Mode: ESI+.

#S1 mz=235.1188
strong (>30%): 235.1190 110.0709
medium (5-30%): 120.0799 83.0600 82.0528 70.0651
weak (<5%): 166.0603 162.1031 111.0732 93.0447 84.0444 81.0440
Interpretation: Cyclo(his-pro), C11H14N4O2, [M+H]+, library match (level 2). SMILES O=C1NC(Cc2cnc[nH]2)C(=O)N2CCCC12. RT 68 s.
Assigned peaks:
- 235.1190 C11H15N4O2+ precursor
- 166.0603 C7H8N3O2+
- 162.1031 C9H12N3+
- 110.0709 C5H8N3+
- 93.0447 C5H5N2+
- 83.0600 C4H7N2+
- 81.0440 C4H5N2+
- 70.0651 C4H8N+

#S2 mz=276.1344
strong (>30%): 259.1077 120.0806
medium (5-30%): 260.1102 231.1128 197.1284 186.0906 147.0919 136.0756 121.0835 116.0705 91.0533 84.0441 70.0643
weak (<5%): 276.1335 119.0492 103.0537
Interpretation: The ion is C14H18N3O3+. Class: Carboxylic acids and derivatives. (p = 1.00). RT 84 s.
Ranked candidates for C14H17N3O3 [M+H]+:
- Cyclo(S-Phe-S-Gln), NC(=O)CCC1NC(=O)C(Cc2ccccc2)NC1=O (0.30)
- none of these (0.70)
Assigned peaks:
- 276.1335 C14H18N3O3+ precursor
- 259.1077 C14H15N2O3+
- 231.1128 C13H15N2O2+
- 186.0906 C12H12NO+
- 147.0919 C9H11N2+
- 136.0756 C8H10NO+
- 120.0806 C8H10N+
- 116.0705 C5H10NO2+
- 103.0537 C8H7+
- 91.0533 C7H7+
- 84.0441 C4H6NO+
- 70.0643 C4H8N+

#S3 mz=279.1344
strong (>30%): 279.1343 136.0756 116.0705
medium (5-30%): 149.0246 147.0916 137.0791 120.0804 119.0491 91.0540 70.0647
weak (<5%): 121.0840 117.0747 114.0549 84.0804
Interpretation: Putatively tyrosyl-proline (C14H18N2O4, [M+H]+): NC(Cc1ccc(O)cc1)C(=O)N1CCCC1C(=O)O. Belongs to Organic acids and derivatives / Carboxylic acids and derivatives. RT 69 s.
Assigned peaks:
- 279.1343 C14H19N2O4+ precursor
- 147.0916 C9H11N2+
- 136.0756 C8H10NO+ tyrosine immonium
- 119.0491 C8H7O+
- 116.0705 C5H10NO2+
- 114.0549 C5H8NO2+
- 91.0540 C7H7+ benzyl/tropylium
- 70.0647 C4H8N+ pyrrolinium (proline/pyrrolidine immonium)

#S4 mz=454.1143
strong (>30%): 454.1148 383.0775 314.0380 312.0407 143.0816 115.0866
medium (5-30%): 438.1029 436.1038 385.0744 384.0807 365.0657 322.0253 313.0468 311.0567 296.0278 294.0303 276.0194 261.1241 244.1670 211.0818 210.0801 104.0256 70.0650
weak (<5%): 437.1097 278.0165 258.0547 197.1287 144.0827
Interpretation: Likely formula C17H25Cl2N3O7 ([M+H]+, ion C17H26Cl2N3O7+). (p = 0.97). RT 72 s.
Ranked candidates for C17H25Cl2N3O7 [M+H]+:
- CC(N)C(=O)NC(C)C(=O)NC1C2C(=C(O)OC1(C)C(Cl)Cl)C(=O)CC(O)C2O (in silico) (0.09)
- CC(N)C(=O)CC(NC1C2C(C(=O)CC(O)C2O)C(=O)OC1(C)C(Cl)Cl)C(N)=O (0.08)
- none of these (0.83)
Assigned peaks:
- 454.1148 C17H26Cl2N3O7+ precursor
- 436.1038 C17H24Cl2N3O6+
- 383.0775 C14H21Cl2N2O6+
- 365.0657 C14H19Cl2N2O5+
- 312.0407 C11H16Cl2NO5+
- 311.0567 C11H17Cl2N2O4+
- 296.0278 C8H11ClN3O7+
- 278.0165 C8H9ClN3O6+
- 276.0194 C11H12Cl2NO3+
- 258.0547 C11H14Cl2N3+
- 210.0801 C9H18Cl2N+
- 197.1287 C10H17N2O2+
- 143.0816 C6H11N2O2+
- 115.0866 C5H11N2O+
- 104.0256 C4H7ClN+
- 70.0650 C4H8N+

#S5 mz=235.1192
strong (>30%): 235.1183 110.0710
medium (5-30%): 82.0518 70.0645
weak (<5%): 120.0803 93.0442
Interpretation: [M+H]+ of C11H14N4O2: Cyclo(his-pro), O=C1C(Cc2cnc[nH]2)N=C(O)C2CCCN12. Class: Carboxylic acids and derivatives. (p = 0.96). RT 85 s.
Ranked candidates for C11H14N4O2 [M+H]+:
- Cyclo(his-pro), O=C1C(Cc2cnc[nH]2)N=C(O)C2CCCN12 (0.96)
- none of these (0.04)
Assigned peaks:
- 235.1183 C11H15N4O2+ precursor
- 120.0803 C8H10N+
- 110.0710 C5H8N3+ histidine immonium
- 93.0442 C5H5N2+
- 70.0645 C4H8N+ pyrrolinium (proline/pyrrolidine immonium)

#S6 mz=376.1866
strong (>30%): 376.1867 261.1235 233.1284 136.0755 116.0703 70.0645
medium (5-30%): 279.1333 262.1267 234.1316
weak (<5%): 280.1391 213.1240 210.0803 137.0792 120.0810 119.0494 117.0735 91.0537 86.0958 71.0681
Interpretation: Likely formula C19H25N3O5 ([M+H]+, ion C19H26N3O5+). (p = 1.00). RT 66 s.
Ranked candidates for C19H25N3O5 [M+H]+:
- Pro-Tyr-Pro, O=C(NC(Cc1ccc(O)cc1)C(=O)N1CCCC1C(=O)O)C1CCCN1 (0.46)
- Tyr-Pro-Pro, NC(Cc1ccc(O)cc1)C(=O)N1CCCC1C(=O)N1CCCC1C(=O)O (0.06)
- none of these (0.48)
Assigned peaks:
- 376.1867 C19H26N3O5+ precursor
- 279.1333 C14H19N2O4+
- 261.1235 C14H17N2O3+
- 233.1284 C13H17N2O2+
- 136.0755 C8H10NO+
- 120.0810 C8H10N+
- 116.0703 C5H10NO2+
- 70.0645 C4H8N+

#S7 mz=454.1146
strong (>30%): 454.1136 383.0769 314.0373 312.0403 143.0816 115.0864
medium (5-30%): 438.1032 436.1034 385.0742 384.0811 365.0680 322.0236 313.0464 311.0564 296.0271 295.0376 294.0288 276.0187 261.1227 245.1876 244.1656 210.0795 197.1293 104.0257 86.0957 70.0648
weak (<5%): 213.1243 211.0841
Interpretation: Likely formula C17H25Cl2N3O7 ([M+H]+, ion C17H26Cl2N3O7+). (p = 0.96). RT 73 s.
Ranked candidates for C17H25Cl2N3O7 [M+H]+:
- CC(N)C(=O)NC(C)C(=O)NC1C2C(=C(O)OC1(C)C(Cl)Cl)C(=O)CC(O)C2O (in silico) (0.09)
- CC(N)C(=O)CC(NC1C2C(C(=O)CC(O)C2O)C(=O)OC1(C)C(Cl)Cl)C(N)=O (0.08)
- none of these (0.83)
Assigned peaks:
- 454.1136 C17H26Cl2N3O7+ precursor
- 436.1034 C17H24Cl2N3O6+
- 383.0769 C14H21Cl2N2O6+
- 322.0236 C12H14Cl2NO5+
- 312.0403 C11H16Cl2NO5+
- 311.0564 C11H17Cl2N2O4+
- 296.0271 C8H11ClN3O7+
- 294.0288 C11H14Cl2NO4+
- 276.0187 C11H12Cl2NO3+
- 261.1227 C14H17N2O3+
- 244.1656 C11H22N3O3+
- 210.0795 C10H13ClN3+
- 143.0816 C6H11N2O2+
- 115.0864 C5H11N2O+
- 104.0257 C4H7ClN+
- 86.0957 C5H12N+
- 70.0648 C4H8N+

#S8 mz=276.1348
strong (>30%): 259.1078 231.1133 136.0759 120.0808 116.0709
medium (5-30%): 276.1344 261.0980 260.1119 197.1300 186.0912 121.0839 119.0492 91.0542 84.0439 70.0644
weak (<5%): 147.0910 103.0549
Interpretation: C14H18N3O3+ fits the precursor and fragments; [M+H]+ of C14H17N3O3. Structure not assigned. RT 69 s.
Assigned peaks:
- 276.1344 C14H18N3O3+ precursor
- 259.1078 C14H15N2O3+
- 231.1133 C13H15N2O2+
- 186.0912 C12H12NO+
- 147.0910 C9H11N2+
- 136.0759 C8H10NO+
- 120.0808 C8H10N+
- 119.0492 C8H7O+
- 116.0709 C5H10NO2+
- 103.0549 C8H7+
- 91.0542 C7H7+
- 84.0439 C4H6NO+
- 70.0644 C4H8N+

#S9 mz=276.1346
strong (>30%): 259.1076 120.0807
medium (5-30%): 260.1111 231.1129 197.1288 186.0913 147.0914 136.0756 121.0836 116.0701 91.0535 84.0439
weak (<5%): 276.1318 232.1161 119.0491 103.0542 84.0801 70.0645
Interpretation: The ion is C14H18N3O3+. (p = 1.00). RT 85 s.
Ranked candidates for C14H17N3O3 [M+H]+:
- Cyclo(S-Phe-S-Gln), NC(=O)CCC1NC(=O)C(Cc2ccccc2)NC1=O (0.30)
- none of these (0.70)
Assigned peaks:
- 276.1318 C14H18N3O3+ precursor
- 259.1076 C14H15N2O3+
- 231.1129 C13H15N2O2+
- 186.0913 C12H12NO+
- 147.0914 C9H11N2+
- 136.0756 C8H10NO+
- 120.0807 C8H10N+
- 119.0491 C8H7O+
- 116.0701 C5H10NO2+
- 103.0542 C8H7+
- 91.0535 C7H7+
- 84.0439 C4H6NO+
- 70.0645 C4H8N+

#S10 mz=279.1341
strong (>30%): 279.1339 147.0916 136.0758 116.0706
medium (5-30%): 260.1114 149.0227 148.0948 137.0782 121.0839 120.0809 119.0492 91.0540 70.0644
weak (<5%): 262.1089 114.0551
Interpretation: [M+H]+ of C14H18N2O4. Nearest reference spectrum tyrosyl-proline, NC(Cc1ccc(O)cc1)C(=O)N1CCCC1C(=O)O; the fit is partial, so an isomer is as likely. RT 81 s.
Assigned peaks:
- 279.1339 C14H19N2O4+ precursor
- 147.0916 C9H11N2+
- 136.0758 C8H10NO+
- 119.0492 C8H7O+
- 116.0706 C5H10NO2+
- 114.0551 C5H8NO2+
- 91.0540 C7H7+
- 70.0644 C4H8N+

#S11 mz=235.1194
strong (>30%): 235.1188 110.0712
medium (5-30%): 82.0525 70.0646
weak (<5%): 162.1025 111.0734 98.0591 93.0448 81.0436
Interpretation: Putatively Cyclo(his-pro) (C11H14N4O2, [M+H]+): O=C1NC(Cc2cnc[nH]2)C(=O)N2CCCC12. Belongs to Organic acids and derivatives / Carboxylic acids and derivatives. RT 83 s.
Assigned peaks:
- 235.1188 C11H15N4O2+ precursor
- 162.1025 C9H12N3+
- 110.0712 C5H8N3+ histidine immonium
- 98.0591 C5H8NO+
- 93.0448 C5H5N2+
- 70.0646 C4H8N+ pyrrolinium (proline/pyrrolidine immonium)

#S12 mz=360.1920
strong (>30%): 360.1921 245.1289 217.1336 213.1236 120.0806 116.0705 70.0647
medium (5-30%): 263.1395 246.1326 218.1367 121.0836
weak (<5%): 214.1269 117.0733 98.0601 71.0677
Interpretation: The ion is C19H26N3O4+. (p = 1.00). RT 78 s.
Assigned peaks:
- 360.1921 C19H26N3O4+ precursor
- 263.1395 C14H19N2O3+
- 245.1289 C14H17N2O2+
- 217.1336 C13H17N2O+
- 213.1236 C10H17N2O3+
- 120.0806 C8H10N+
- 116.0705 C5H10NO2+
- 70.0647 C4H8N+

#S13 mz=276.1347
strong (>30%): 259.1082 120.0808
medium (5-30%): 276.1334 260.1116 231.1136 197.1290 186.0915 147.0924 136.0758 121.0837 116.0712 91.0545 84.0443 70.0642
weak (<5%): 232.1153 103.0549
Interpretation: The ion is C14H18N3O3+. Class: Carboxylic acids and derivatives. (p = 1.00). RT 83 s.
Ranked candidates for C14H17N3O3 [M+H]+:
- Cyclo(S-Phe-S-Gln), NC(=O)CCC1NC(=O)C(Cc2ccccc2)NC1=O (0.30)
- none of these (0.70)
Assigned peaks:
- 276.1334 C14H18N3O3+ precursor
- 259.1082 C14H15N2O3+
- 186.0915 C12H12NO+
- 147.0924 C9H11N2+
- 136.0758 C8H10NO+
- 120.0808 C8H10N+
- 116.0712 C5H10NO2+
- 91.0545 C7H7+
- 84.0443 C4H6NO+
- 70.0642 C4H8N+

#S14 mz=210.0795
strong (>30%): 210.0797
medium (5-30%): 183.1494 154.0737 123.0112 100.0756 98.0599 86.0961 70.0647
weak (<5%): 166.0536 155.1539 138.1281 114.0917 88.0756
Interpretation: [M+H]+ of C7H15NO4S: 3[N-Morpholino]propane sulfonic acid, O=S(=O)(O)CCCN1CCOCC1. Class: Oxazinanes. (p = 0.93). RT 79 s.
Ranked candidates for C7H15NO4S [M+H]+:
- 3[N-Morpholino]propane sulfonic acid, O=S(=O)(O)CCCN1CCOCC1 (0.93)
- none of these (0.07)
Assigned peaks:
- 210.0797 C7H16NO4S+ precursor
- 166.0536 C5H12NO3S+
- 123.0112 C3H7O3S+
- 114.0917 C6H12NO+
- 100.0756 C5H10NO+ methylene-morpholinium
- 98.0599 C5H8NO+
- 88.0756 C4H10NO+
- 86.0961 C5H12N+
- 70.0647 C4H8N+

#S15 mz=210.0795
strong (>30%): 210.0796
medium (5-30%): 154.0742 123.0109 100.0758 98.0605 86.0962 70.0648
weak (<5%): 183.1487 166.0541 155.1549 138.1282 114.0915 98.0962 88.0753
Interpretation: [M+H]+ of C7H15NO4S: 3[N-Morpholino]propane sulfonic acid, O=S(=O)(O)CCCN1CCOCC1. (p = 0.93). RT 78 s.
Ranked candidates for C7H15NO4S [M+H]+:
- 3[N-Morpholino]propane sulfonic acid, O=S(=O)(O)CCCN1CCOCC1 (0.93)
- none of these (0.07)
Assigned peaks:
- 210.0796 C7H16NO4S+ precursor
- 123.0109 C3H7O3S+
- 114.0915 C6H12NO+
- 100.0758 C5H10NO+ methylene-morpholinium
- 98.0962 C6H12N+
- 98.0605 C5H8NO+
- 88.0753 C4H10NO+
- 86.0962 C5H12N+
- 70.0648 C4H8N+

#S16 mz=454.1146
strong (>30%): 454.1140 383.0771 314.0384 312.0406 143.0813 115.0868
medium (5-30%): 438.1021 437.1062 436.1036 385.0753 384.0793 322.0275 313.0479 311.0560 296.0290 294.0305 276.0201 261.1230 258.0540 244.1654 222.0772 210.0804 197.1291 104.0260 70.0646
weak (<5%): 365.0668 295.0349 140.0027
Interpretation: Likely formula C17H25Cl2N3O7 ([M+H]+, ion C17H26Cl2N3O7+). (p = 0.97). RT 71 s.
Ranked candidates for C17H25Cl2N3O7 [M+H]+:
- CC(N)C(=O)NC(C)C(=O)NC1C2C(=C(O)OC1(C)C(Cl)Cl)C(=O)CC(O)C2O (in silico) (0.09)
- CC(N)C(=O)CC(NC1C2C(C(=O)CC(O)C2O)C(=O)OC1(C)C(Cl)Cl)C(N)=O (0.08)
- none of these (0.83)
Assigned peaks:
- 454.1140 C17H26Cl2N3O7+ precursor
- 436.1036 C17H24Cl2N3O6+
- 383.0771 C14H21Cl2N2O6+
- 365.0668 C14H19Cl2N2O5+
- 313.0479 C14H14ClO6+
- 312.0406 C11H16Cl2NO5+
- 311.0560 C11H17Cl2N2O4+
- 296.0290 C7H16Cl2NO7+
- 261.1230 C14H17N2O3+
- 244.1654 C11H22N3O3+
- 210.0804 C9H18Cl2N+
- 197.1291 C10H17N2O2+
- 143.0813 C6H11N2O2+
- 140.0027 C4H8Cl2N+
- 115.0868 C5H11N2O+
- 104.0260 C4H7ClN+
- 70.0646 C4H8N+

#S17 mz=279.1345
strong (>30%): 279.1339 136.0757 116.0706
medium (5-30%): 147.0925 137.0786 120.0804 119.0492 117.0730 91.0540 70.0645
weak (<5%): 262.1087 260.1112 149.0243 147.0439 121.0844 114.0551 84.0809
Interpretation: [M+H]+, C14H18N2O4, NC(Cc1ccc(O)cc1)C(=O)N1CCCC1C(=O)O, tyrosyl-proline [level 2]. RT 67 s.
Assigned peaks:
- 279.1339 C14H19N2O4+ precursor
- 147.0925 C9H11N2+
- 147.0439 C9H7O2+
- 136.0757 C8H10NO+ tyrosine immonium
- 119.0492 C8H7O+
- 116.0706 C5H10NO2+
- 114.0551 C5H8NO2+
- 91.0540 C7H7+ benzyl/tropylium
- 70.0645 C4H8N+ pyrrolinium (proline/pyrrolidine immonium)

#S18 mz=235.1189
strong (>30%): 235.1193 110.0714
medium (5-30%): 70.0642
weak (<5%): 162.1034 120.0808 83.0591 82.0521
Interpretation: Cyclo(his-pro), C11H14N4O2, [M+H]+, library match (level 2). SMILES c1ncc(CC2NC(=O)C3CCCN3C2=O)[nH]1. Class: Organic acids and derivatives / Carboxylic acids and derivatives. RT 82 s.
Assigned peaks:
- 235.1193 C11H15N4O2+ precursor
- 110.0714 C5H8N3+
- 70.0642 C4H8N+

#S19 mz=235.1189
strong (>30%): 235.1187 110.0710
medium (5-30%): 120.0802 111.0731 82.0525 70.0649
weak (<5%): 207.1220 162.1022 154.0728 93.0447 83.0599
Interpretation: [M+H]+, C11H14N4O2, N1C(=O)C2CCCN2C(=O)C1Cc1cnc[nH]1, Cyclo(his-pro) [level 2]. Class: Carboxylic acids and derivatives. RT 67 s.
Assigned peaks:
- 235.1187 C11H15N4O2+ precursor
- 162.1022 C9H12N3+
- 110.0710 C5H8N3+
- 93.0447 C5H5N2+
- 83.0599 C4H7N2+
- 70.0649 C4H8N+

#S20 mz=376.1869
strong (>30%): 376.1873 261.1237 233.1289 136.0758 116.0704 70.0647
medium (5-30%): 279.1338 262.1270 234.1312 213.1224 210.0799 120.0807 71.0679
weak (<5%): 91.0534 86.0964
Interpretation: Likely formula C19H25N3O5 ([M+H]+, ion C19H26N3O5+). (p = 1.00). RT 69 s.
Ranked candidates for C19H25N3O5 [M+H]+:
- Pro-Tyr-Pro, O=C(NC(Cc1ccc(O)cc1)C(=O)N1CCCC1C(=O)O)C1CCCN1 (0.46)
- Tyr-Pro-Pro, NC(Cc1ccc(O)cc1)C(=O)N1CCCC1C(=O)N1CCCC1C(=O)O (0.06)
- none of these (0.48)
Assigned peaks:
- 376.1873 C19H26N3O5+ precursor
- 279.1338 C14H19N2O4+
- 261.1237 C14H17N2O3+
- 233.1289 C13H17N2O2+
- 213.1224 C10H17N2O3+
- 136.0758 C8H10NO+
- 120.0807 C8H10N+
- 116.0704 C5H10NO2+
- 91.0534 C7H7+
- 86.0964 C5H12N+
- 70.0647 C4H8N+

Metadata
Sample origin: Burkholderia thailandensis
Acquired on: impact II
Material: bacterial culture extract
